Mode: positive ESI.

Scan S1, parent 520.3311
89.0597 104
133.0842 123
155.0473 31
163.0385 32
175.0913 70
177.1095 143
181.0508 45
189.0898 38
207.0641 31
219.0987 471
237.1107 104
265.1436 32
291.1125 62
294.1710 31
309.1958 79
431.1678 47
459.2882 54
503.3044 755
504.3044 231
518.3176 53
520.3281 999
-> Composition C22H50NO12+; not identified further. Likely class: Organooxygen compounds. Estimated probability 1.00. RT 165 s.
Annotated peaks: 520.3281 C22H50NO12+ (precursor); 504.3044 C21H46NO12+ loss of CH4; 503.3044 C22H47O12+ loss of NH3; 265.1436 C15H21O4+; 237.1107 C13H17O4+; 207.0641 C11H11O4+; 189.0898 C12H13O2+; 181.0508 C9H9O4+; 163.0385 C9H7O3+; 89.0597 C4H9O2+

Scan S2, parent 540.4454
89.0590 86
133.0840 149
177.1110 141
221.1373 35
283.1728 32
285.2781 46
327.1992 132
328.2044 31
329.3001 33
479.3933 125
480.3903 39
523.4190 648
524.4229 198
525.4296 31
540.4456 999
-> C28H62NO8+; most likely C28H58O8 as [M+NH4]+. No structure assigned. Estimated probability 0.91. RT 441 s.
Annotated peaks: 540.4456 C28H62NO8+ (precursor); 523.4190 C28H59O8+ loss of NH3; 480.3903 C25H54NO7+ loss of C3H8O; 479.3933 C26H55O7+ loss of C2H7NO; 327.1992 C14H31O8+; 285.2781 C18H37O2+; 283.1728 C12H27O7+
Chance of each structure for C28H58O8 [M+NH4]+: 0.46 CCCCCCCCCCCCCCOCCOCCOCCOCCOCCOCCOCCO; 0.54 not listed

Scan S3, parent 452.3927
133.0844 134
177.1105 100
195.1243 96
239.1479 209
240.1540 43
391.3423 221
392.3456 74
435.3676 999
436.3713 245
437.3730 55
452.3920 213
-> Composition C24H54NO6+; not identified further. This ion alone may not settle the call. Estimated probability 0.92. RT 445 s.
Annotated peaks: 435.3676 C24H51O6+ loss of NH3; 391.3423 C22H47O5+ loss of C2H7NO; 239.1479 C10H23O6+

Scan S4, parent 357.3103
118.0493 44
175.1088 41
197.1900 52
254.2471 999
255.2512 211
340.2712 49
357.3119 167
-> C20H41N2O3+; most likely C20H40N2O3 as [M+H]+. No structure assigned. Estimated probability 0.94. RT 297 s.
Annotated peaks: 357.3119 C20H41N2O3+ (precursor); 254.2471 C16H32NO+; 197.1900 C13H25O+; 175.1088 C7H15N2O3+; 118.0493 C4H8NO3+
Chance of each structure for C20H40N2O3 [M+H]+: 0.29 carboxymethyl-dimethyl-[3-(tridecanoylamino)propyl]azanium, CCCCCCCCCCCCC(=O)NCCC[N+](C)(C)CC(=O)[O-]; 0.04 carboxymethyl-[4-(dodecylamino)-4-oxobutyl]-dimethylazanium, CCCCCCCCCCCCNC(=O)CCC[N+](C)(C)CC(=O)[O-]; 0.67 not listed

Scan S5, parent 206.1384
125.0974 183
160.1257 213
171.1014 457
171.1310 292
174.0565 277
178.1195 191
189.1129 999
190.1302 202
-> Composition C9H20NO4+; not identified further. Estimated probability 1.00. RT 187 s.
Annotated peaks: 189.1129 C9H17O4+ loss of NH3; 171.1014 C9H15O3+ loss of H2O + NH3
Chance of each structure for C9H16O4 [M+NH4]+: 0.21 Azelaic acid, O=C(O)CCCCCCCC(=O)O; 0.79 not listed

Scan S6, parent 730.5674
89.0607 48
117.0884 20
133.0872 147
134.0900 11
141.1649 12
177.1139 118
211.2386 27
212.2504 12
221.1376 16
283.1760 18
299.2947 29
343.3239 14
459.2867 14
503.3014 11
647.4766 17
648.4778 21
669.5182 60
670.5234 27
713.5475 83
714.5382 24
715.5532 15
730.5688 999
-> Composition C37H80NO12+; not identified further. Estimated probability 0.98. RT 455 s.
Annotated peaks: 730.5688 C37H80NO12+ (precursor); 714.5382 C36H76NO12+ loss of CH4; 669.5182 C35H73O11+ loss of C2H7NO; 299.2947 C19H39O2+; 283.1760 C12H27O7+; 221.1376 C10H21O5+; 141.1649 C10H21+; 89.0607 C4H9O2+

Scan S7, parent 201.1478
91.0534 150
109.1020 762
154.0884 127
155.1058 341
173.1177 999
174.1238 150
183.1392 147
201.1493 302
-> Composition C11H21O3+; not identified further. Estimated probability 1.00. RT 307 s.
Annotated peaks: 201.1493 C11H21O3+ (precursor); 183.1392 C11H19O2+ loss of H2O; 173.1177 C9H17O3+ loss of C2H4; 155.1058 C9H15O2+ loss of C2H6O; 109.1020 C8H13+ loss of C3H8O3; 91.0534 C7H7+

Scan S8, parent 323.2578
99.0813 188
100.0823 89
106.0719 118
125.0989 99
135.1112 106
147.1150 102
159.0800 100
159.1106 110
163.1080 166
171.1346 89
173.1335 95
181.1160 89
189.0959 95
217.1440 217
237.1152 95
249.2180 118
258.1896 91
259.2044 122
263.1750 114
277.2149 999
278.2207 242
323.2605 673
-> Composition C20H35O3+; not identified further. Estimated probability 0.91. RT 308 s.
Annotated peaks: 323.2605 C20H35O3+ (precursor); 277.2149 C18H29O2+ loss of C2H6O; 259.2044 C18H27O+ loss of C2H8O2; 173.1335 C13H17+; 159.0800 C11H11O+; 99.0813 C6H11O+

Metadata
Source: Homo sapiens
Acquired on: maXis
Preparation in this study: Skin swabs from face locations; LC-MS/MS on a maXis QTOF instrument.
Sample: material: facial skin swab; time: day 1, 24 hours after first use; treatment: Colgate facial cleanser
Dataset: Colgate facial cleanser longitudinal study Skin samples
Keywords: Facial cleanser, skin, temporal
